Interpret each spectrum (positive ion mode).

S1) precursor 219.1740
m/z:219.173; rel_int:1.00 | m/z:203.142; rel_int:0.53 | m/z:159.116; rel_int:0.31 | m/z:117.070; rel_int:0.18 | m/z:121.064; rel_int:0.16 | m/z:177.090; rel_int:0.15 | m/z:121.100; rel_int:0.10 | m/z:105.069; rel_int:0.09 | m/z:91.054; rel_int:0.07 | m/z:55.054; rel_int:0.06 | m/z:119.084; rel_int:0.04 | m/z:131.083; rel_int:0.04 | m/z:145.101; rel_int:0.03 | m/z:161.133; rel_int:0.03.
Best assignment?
Ion formula C15H23O+; adduct and structure open. Confidence 1.00.
Fragment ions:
m/z 219.173 C15H23O+ precursor
m/z 203.142 C14H19O+ loss of CH4
m/z 161.133 C12H17+ loss of C3H6O
m/z 159.116 C12H15+ loss of C3H8O
m/z 145.101 C11H13+ loss of C4H10O
m/z 121.064 C8H9O+ loss of C7H14
m/z 117.070 C9H9+
m/z 105.069 C8H9+
m/z 91.054 C7H7+
m/z 55.054 C4H7+

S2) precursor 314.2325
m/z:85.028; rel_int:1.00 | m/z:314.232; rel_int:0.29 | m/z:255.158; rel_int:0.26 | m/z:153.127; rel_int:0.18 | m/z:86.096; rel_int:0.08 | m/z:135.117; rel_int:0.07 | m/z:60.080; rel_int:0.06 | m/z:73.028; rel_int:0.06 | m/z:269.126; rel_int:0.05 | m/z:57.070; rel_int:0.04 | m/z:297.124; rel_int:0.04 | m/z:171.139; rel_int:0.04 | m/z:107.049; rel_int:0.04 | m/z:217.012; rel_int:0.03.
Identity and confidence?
[M+H]+ of CAR 10:1, C17H31NO4 (rule-based lipid annotation).
Fragment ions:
m/z 314.232 C17H32NO4+ precursor
m/z 255.158 C14H23O4+ loss of C3H9N
m/z 153.127 C10H17O+
m/z 135.117 C10H15+
m/z 86.096 C5H12N+
m/z 85.028 C4H5O2+
m/z 73.028 C3H5O2+
m/z 60.080 C3H10N+
m/z 57.070 C4H9+

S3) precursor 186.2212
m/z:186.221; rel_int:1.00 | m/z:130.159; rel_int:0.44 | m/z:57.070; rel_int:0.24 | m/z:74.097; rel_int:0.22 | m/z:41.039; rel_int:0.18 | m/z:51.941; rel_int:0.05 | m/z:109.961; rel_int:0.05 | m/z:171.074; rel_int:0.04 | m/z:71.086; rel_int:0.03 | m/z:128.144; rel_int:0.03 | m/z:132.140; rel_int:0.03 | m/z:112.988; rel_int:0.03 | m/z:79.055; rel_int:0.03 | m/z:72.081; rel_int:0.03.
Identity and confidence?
Ion formula C12H28N+; adduct and structure open. Class: Organonitrogen compounds. Confidence 1.00.
Fragment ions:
m/z 186.221 C12H28N+ precursor
m/z 130.159 C8H20N+ loss of C4H8
m/z 128.144 C8H18N+ loss of C4H10
m/z 74.097 C4H12N+
m/z 72.081 C4H10N+
m/z 71.086 C5H11+
m/z 57.070 C4H9+
m/z 41.039 C3H5+

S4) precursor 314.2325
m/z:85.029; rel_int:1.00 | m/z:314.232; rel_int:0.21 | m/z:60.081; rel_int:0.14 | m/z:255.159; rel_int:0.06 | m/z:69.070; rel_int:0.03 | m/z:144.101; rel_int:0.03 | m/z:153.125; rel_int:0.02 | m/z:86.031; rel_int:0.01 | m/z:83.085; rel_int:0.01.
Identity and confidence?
[M+H]+ of CAR 10:1, C17H31NO4 (rule-based lipid annotation). Double-bond position and branching are not determined.
Fragment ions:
m/z 314.232 C17H32NO4+ precursor
m/z 255.159 C14H23O4+ loss of C3H9N
m/z 85.029 C4H5O2+
m/z 60.081 C3H10N+

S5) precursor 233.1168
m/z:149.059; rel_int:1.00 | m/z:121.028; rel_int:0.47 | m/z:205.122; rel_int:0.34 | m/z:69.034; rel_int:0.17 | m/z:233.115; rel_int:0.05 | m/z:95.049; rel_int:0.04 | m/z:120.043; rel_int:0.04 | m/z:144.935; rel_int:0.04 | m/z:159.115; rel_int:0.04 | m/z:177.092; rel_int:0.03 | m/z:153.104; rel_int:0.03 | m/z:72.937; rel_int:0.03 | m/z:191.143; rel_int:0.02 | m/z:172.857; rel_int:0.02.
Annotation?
Ion formula C14H17O3+; adduct and structure open. Class: Organooxygen compounds. Confidence 1.00.
Fragment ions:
m/z 233.115 C14H17O3+ precursor
m/z 205.122 C13H17O2+ loss of CO
m/z 149.059 C9H9O2+ loss of C5H8O
m/z 121.028 C7H5O2+
m/z 95.049 C6H7O+
m/z 69.034 C4H5O+

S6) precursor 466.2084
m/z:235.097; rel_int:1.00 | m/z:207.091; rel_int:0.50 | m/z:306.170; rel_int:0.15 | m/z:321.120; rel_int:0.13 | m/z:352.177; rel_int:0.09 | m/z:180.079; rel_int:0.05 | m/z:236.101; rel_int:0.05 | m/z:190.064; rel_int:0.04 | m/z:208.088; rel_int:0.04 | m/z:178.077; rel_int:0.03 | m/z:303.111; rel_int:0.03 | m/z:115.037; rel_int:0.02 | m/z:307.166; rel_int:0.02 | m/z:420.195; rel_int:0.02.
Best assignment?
C24H28N5O5+; most likely C24H27N5O5 as [M+H]+. No structure assigned. Class: Carboxylic acids and derivatives. Confidence 0.95.
Fragment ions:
m/z 352.177 C19H22N5O2+
m/z 321.120 C17H15N5O2+•
m/z 235.097 C14H11N4+
m/z 207.091 C14H11N2+
Structure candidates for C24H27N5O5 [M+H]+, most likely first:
CC(C)C(C(=O)O)N(Cc1ccc(-c2ccccc2-c2nn[nH]n2)cc1)C(=O)CCCC(=O)O (in silico) (0.22)
none of these (0.78)

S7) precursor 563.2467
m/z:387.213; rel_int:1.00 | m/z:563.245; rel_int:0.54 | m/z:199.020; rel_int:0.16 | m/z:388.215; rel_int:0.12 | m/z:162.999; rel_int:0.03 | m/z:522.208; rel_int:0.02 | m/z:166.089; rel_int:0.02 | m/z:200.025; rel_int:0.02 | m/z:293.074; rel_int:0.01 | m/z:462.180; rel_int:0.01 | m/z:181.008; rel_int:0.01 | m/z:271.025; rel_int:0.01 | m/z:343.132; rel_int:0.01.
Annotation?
C27H40NaO11+; most likely C27H40O11 as [M+Na]+. No structure assigned. Confidence 0.98.
Fragment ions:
m/z 563.245 C27H40NaO11+ precursor
m/z 387.213 C21H32NaO5+
m/z 199.020 C6H8NaO6+
Structure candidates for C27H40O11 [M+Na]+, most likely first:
Tetrahydroaldosterone-3-glucuronide, CC12CCC(OC3OC(C(=O)O)C(O)C(O)C3O)CC1CCC1C2C2CC3(C(O)O2)C(C(=O)CO)CCC13 (0.17)
CC12CCC(O)CC1CCC1C2C(=O)CC2(C)C1CCC2(O)C(=O)COC1OC(C(=O)O)C(O)C(O)C1O (0.12)
none of these (0.71)

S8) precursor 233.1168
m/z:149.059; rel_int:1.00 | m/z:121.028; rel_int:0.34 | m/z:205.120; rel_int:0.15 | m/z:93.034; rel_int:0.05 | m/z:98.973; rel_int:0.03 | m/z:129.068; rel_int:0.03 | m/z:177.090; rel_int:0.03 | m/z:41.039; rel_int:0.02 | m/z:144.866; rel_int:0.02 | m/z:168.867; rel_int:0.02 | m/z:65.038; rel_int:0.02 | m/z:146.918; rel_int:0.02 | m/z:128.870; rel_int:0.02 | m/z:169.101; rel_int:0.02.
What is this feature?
Ion formula C14H17O3+; adduct and structure open. Class: Organooxygen compounds. Confidence 1.00.
Fragment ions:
m/z 149.059 C9H9O2+ loss of C5H8O
m/z 121.028 C7H5O2+
m/z 93.034 C6H5O+

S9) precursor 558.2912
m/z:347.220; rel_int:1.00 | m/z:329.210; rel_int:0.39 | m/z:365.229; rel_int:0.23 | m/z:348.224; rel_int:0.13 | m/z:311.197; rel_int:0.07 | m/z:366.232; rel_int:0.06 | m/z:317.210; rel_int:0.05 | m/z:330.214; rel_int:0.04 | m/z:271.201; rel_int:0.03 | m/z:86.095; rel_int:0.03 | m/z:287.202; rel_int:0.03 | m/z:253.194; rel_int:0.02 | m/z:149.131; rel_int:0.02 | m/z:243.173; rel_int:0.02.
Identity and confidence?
C27H44NO11+; most likely C27H40O11 as [M+NH4]+. No structure assigned. Class: Steroids and steroid derivatives. Confidence 0.94.
Fragment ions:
m/z 347.220 C21H31O4+
m/z 329.210 C21H29O3+
m/z 317.210 C20H29O3+
Structure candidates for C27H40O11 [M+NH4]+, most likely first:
CC12CCC(OC3OC(C(=O)O)C(O)C(O)C3O)CC1CCC1C2C(=O)CC2(C)C1CCC2(O)C(=O)CO (0.30)
CC12CCC(O)CC1CCC1C2C(=O)CC2(C)C1CCC2(O)C(=O)COC1OC(C(=O)O)C(O)C(O)C1O (0.19)
none of these (0.51)

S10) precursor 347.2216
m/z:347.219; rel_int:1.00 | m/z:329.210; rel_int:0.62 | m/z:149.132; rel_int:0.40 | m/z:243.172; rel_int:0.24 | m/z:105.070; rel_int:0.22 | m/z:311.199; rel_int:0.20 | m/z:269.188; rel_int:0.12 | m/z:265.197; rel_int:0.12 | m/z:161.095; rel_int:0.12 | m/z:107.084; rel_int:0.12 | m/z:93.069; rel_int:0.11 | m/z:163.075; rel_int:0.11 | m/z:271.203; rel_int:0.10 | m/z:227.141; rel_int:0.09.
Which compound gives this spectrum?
Ion formula C21H31O4+; adduct and structure open. Confidence 1.00.
Fragment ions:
m/z 347.219 C21H31O4+ precursor
m/z 329.210 C21H29O3+ loss of H2O
m/z 311.199 C21H27O2+ loss of 2 H2O
m/z 269.188 C19H25O+ loss of C2H6O3
m/z 163.075 C10H11O2+
m/z 161.095 C11H13O+
m/z 149.132 C11H17+
m/z 107.084 C8H11+
m/z 105.070 C8H9+
m/z 93.069 C7H9+
Structure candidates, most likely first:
Tetrahydrocortisone, CC12CCC(O)CC1CCC1C2C(=O)CC2(C)C1CCC2(O)C(=O)CO as [M+H-H2O]+ (0.26)
CC(=O)C1(O)CCC2C3CC=C4CC(O)CCC4(C)C3C(=O)CC21C as [M+H]+ (0.13)
2beta,21-Dihydroxypregn-4-ene-3,20-dione, CC12CC(O)C(=O)C=C1CCC1C2CCC2(C)C(C(=O)CO)CCC12 as [M+H]+ (0.04)
none of these (0.57)

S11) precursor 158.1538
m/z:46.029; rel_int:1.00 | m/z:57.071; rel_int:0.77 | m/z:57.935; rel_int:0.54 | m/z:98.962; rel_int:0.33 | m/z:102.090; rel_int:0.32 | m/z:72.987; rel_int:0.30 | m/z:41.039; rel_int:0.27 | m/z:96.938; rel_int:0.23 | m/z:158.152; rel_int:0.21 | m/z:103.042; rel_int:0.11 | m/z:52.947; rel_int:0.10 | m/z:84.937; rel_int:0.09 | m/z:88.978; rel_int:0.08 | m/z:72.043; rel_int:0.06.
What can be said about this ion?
C9H20NO+; most likely C9H19NO as [M+H]+. No structure assigned. Confidence 0.95.
Fragment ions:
m/z 102.090 C5H12NO+ loss of C4H8
m/z 57.071 C4H9+
m/z 46.029 CH4NO+
m/z 41.039 C3H5+
Structure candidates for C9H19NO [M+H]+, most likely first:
N,N-dibutylformamide, CCCCN(C=O)CCCC (0.17)
N,N-bis(2-methylpropyl)formamide, CC(C)CN(C=O)CC(C)C (0.06)
none of these (0.77)

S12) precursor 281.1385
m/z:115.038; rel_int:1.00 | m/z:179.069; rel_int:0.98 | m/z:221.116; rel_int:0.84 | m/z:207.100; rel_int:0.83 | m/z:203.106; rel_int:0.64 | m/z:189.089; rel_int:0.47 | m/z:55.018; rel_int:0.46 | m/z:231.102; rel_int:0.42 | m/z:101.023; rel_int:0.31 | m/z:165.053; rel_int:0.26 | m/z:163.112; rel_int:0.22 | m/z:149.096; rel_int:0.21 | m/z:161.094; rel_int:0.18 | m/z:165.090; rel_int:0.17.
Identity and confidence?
Ion formula C15H21O5+; adduct and structure open. Confidence 0.99.
Fragment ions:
m/z 231.102 C14H15O3+ loss of CH6O2
m/z 221.116 C13H17O3+ loss of C2H4O2
m/z 203.106 C13H15O2+ loss of C2H6O3
m/z 179.069 C10H11O3+
m/z 165.090 C10H13O2+
m/z 149.096 C10H13O+
m/z 115.038 C5H7O3+
m/z 101.023 C4H5O3+
m/z 55.018 C3H3O+

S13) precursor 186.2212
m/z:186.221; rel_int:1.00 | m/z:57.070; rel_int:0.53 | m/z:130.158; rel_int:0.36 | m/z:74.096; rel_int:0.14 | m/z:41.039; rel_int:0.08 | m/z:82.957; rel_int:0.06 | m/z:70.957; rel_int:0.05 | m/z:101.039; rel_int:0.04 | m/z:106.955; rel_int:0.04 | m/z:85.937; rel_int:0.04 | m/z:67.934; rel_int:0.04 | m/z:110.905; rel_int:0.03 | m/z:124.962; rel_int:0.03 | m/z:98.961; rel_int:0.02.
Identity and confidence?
Ion formula C12H28N+; adduct and structure open. Class: Organonitrogen compounds. Confidence 1.00.
Fragment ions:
m/z 186.221 C12H28N+ precursor
m/z 130.158 C8H20N+ loss of C4H8
m/z 74.096 C4H12N+
m/z 57.070 C4H9+
m/z 41.039 C3H5+

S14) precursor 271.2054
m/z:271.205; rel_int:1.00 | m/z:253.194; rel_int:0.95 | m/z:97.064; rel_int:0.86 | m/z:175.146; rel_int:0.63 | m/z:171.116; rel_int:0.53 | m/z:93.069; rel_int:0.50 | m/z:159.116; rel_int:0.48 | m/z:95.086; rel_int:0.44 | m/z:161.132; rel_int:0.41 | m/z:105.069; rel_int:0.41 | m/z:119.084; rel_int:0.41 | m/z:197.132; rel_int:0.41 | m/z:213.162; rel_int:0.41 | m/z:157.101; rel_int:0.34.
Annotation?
Ion formula C19H27O+; adduct and structure open. Class: Steroids and steroid derivatives. Confidence 1.00.
Fragment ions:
m/z 271.205 C19H27O+ precursor
m/z 253.194 C19H25+ loss of H2O
m/z 197.132 C15H17+ loss of C4H10O
m/z 171.116 C13H15+
m/z 161.132 C12H17+
m/z 159.116 C12H15+
m/z 157.101 C12H13+
m/z 119.084 C9H11+
m/z 105.069 C8H9+
m/z 97.064 C6H9O+
m/z 95.086 C7H11+
m/z 93.069 C7H9+
Structure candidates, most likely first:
CC12CCC3C(C=CC4=CCCCC43C)C1CCC2=O as [M+H]+ (0.25)
Dehydroepiandrosterone, CC12CCC3C(CC=C4CC(O)CCC43C)C1CCC2=O as [M+H-H2O]+ (0.10)
CC12CCC3C(C(O)C=C4CCCCC43C)C1CCC2=O as [M+H-H2O]+ (0.04)
none of these (0.61)

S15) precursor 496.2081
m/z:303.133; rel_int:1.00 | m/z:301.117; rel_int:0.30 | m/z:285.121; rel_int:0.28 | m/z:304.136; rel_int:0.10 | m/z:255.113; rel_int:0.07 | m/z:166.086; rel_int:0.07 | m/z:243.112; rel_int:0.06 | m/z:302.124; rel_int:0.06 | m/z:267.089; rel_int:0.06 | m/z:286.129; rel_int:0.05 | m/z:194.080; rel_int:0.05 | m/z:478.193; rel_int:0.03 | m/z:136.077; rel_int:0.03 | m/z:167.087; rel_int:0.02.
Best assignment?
Unknown.

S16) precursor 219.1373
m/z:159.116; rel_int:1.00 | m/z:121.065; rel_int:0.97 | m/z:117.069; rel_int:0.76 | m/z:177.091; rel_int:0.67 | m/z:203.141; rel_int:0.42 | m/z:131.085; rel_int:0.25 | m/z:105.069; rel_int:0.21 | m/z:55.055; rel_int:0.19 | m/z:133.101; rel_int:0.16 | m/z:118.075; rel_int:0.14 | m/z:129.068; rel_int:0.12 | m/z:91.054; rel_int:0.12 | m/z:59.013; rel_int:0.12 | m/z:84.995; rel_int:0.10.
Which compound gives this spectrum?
Ion formula C14H19O2+; adduct and structure open. Confidence 1.00.
Fragment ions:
m/z 177.091 C11H13O2+ loss of C3H6
m/z 159.116 C12H15+ loss of C2H4O2
m/z 133.101 C10H13+ loss of C4H6O2
m/z 131.085 C10H11+ loss of C4H8O2
m/z 121.065 C8H9O+ loss of C6H10O
m/z 117.069 C9H9+
m/z 105.069 C8H9+
m/z 91.054 C7H7+
m/z 59.013 C2H3O2+
m/z 55.055 C4H7+

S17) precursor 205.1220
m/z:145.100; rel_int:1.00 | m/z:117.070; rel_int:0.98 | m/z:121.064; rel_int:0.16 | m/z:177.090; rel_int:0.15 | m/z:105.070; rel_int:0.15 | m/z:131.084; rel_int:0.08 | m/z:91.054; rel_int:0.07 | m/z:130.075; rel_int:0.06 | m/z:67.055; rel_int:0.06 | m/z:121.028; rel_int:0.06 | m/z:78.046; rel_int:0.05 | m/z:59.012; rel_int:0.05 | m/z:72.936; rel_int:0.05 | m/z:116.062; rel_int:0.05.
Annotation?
Ion formula C13H17O2+; adduct and structure open. Confidence 0.99.
Fragment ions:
m/z 177.090 C11H13O2+ loss of C2H4
m/z 145.100 C11H13+ loss of C2H4O2
m/z 121.064 C8H9O+ loss of C5H8O
m/z 121.028 C7H5O2+ loss of C6H12
m/z 117.070 C9H9+ loss of C4H8O2
m/z 105.070 C8H9+
m/z 91.054 C7H7+
m/z 67.055 C5H7+
m/z 59.012 C2H3O2+

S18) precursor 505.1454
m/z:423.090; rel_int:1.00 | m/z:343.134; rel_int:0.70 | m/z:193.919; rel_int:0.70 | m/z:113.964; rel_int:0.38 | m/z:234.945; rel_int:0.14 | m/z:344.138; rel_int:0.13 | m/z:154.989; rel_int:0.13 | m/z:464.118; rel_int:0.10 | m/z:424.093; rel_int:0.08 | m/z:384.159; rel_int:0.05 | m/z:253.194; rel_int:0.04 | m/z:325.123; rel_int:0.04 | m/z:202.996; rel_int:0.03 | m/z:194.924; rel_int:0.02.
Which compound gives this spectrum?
No confident match or formula.

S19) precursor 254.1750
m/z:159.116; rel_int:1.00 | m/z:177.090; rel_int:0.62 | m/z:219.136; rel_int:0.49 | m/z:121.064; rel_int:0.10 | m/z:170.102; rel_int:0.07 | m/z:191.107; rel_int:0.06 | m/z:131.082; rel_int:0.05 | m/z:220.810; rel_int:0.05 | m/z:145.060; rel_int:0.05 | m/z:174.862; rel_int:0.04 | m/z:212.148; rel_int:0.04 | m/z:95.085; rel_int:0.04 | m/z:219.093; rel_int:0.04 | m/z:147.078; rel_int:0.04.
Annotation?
Not annotated.

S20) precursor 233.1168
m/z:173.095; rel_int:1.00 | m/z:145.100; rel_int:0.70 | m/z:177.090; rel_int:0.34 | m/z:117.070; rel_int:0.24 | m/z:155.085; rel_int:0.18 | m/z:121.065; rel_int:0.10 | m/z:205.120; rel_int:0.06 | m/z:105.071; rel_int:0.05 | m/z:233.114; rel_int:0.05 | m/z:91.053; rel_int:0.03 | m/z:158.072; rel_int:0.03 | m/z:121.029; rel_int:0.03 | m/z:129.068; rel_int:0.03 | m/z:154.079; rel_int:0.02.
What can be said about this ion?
Level 3: related to the [M+H-H2O]+ ion of Ibuprofen carboxy acid, CC(Cc1ccc(C(C)C(=O)O)cc1)C(=O)O, with +CH2 (+14.0157 Da). 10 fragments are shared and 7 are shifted. Ion formula C14H17O3+. Probably one more CH2 (methylated form or homolog); the site is not known. Treat the relationship as a lead only.
Fragment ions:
m/z 233.114 C14H17O3+ precursor
m/z 177.090 C11H13O2+ loss of C3H4O
m/z 173.095 C12H13O+ loss of C2H4O2
m/z 155.085 C12H11+ loss of C2H6O3
m/z 145.100 C11H13+ loss of C3H4O3
m/z 121.065 C8H9O+
m/z 117.070 C9H9+
m/z 91.053 C7H7+

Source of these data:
Species: Homo sapiens
Mass spectrometer: 6545 Q-TOF LC/MS
Data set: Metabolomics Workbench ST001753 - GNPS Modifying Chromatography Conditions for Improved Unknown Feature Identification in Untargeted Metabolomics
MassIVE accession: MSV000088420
